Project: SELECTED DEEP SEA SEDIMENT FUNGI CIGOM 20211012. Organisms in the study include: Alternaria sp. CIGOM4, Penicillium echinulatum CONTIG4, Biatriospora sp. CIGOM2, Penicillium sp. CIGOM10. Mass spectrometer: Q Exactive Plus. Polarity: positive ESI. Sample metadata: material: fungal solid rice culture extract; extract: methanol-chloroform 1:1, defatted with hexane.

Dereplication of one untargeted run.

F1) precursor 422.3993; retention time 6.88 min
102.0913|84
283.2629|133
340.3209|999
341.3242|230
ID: The ion is C27H52NO2+.
Assigned peaks: m/z 102.0913 C5H12NO+ | m/z 283.2629 C18H35O2+ | m/z 340.3209 C21H42NO2+

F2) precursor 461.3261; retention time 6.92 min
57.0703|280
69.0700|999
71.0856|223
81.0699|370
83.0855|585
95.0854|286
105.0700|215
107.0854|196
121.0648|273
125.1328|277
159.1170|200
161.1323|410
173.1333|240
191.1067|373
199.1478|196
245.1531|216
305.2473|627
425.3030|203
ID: The ion is C28H45O5+.
Assigned peaks: m/z 57.0703 C4H9+ | m/z 69.0700 C5H9+ | m/z 71.0856 C5H11+ | m/z 81.0699 C6H9+ | m/z 83.0855 C6H11+ | m/z 95.0854 C7H11+ | m/z 105.0700 C8H9+ | m/z 107.0854 C8H11+ | m/z 121.0648 C8H9O+ | m/z 125.1328 C9H17+ | m/z 191.1067 C12H15O2+ | m/z 199.1478 C15H19+ | m/z 245.1531 C16H21O2+ | m/z 305.2473 C20H33O2+

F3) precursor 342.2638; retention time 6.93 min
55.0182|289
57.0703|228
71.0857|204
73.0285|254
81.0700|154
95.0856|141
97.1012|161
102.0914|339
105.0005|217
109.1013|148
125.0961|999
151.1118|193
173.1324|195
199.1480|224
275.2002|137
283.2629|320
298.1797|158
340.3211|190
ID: The ion is C19H36NO4+.
Assigned peaks: m/z 55.0182 C3H3O+ | m/z 57.0703 C4H9+ | m/z 71.0857 C5H11+ | m/z 73.0285 C3H5O2+ | m/z 81.0700 C6H9+ | m/z 95.0856 C7H11+ | m/z 97.1012 C7H13+ | m/z 109.1013 C8H13+ | m/z 125.0961 C8H13O+ | m/z 151.1118 C10H15O+ | m/z 275.2002 C18H27O2+ | m/z 283.2629 C18H35O2+

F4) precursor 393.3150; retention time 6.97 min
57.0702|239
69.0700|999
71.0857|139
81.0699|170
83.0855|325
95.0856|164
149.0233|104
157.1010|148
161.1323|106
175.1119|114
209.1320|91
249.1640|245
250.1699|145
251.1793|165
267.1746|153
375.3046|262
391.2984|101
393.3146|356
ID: The ion is C28H41O+.
Assigned peaks: m/z 57.0702 C4H9+ | m/z 69.0700 C5H9+ | m/z 71.0857 C5H11+ | m/z 81.0699 C6H9+ | m/z 83.0855 C6H11+ | m/z 95.0856 C7H11+ | m/z 157.1010 C12H13+ | m/z 175.1119 C12H15O+ | m/z 209.1320 C16H17+ | m/z 249.1640 C19H21+ | m/z 251.1793 C19H23+ | m/z 267.1746 C19H23O+ | m/z 375.3046 C28H39+ | m/z 393.3146 precursor

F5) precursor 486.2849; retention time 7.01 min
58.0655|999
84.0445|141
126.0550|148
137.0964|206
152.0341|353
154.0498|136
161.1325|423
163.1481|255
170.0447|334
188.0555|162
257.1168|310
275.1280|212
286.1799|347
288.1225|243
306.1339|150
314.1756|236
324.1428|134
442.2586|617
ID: Best ion formula, uncertain: C28H40NO6+.
Assigned peaks: m/z 58.0655 C3H8N+ | m/z 84.0445 C4H6NO+ | m/z 126.0550 C6H8NO2+ | m/z 137.0964 C9H13O+ | m/z 152.0341 C7H6NO3+ | m/z 154.0498 C7H8NO3+ | m/z 163.1481 C12H19+ | m/z 170.0447 C7H8NO4+ | m/z 188.0555 C7H10NO5+ | m/z 257.1168 C16H17O3+ | m/z 275.1280 C16H19O4+ | m/z 286.1799 C18H24NO2+ | m/z 288.1225 C16H18NO4+ | m/z 306.1339 C16H20NO5+ | m/z 314.1756 C19H24NO3+ | m/z 442.2586 C26H36NO5+
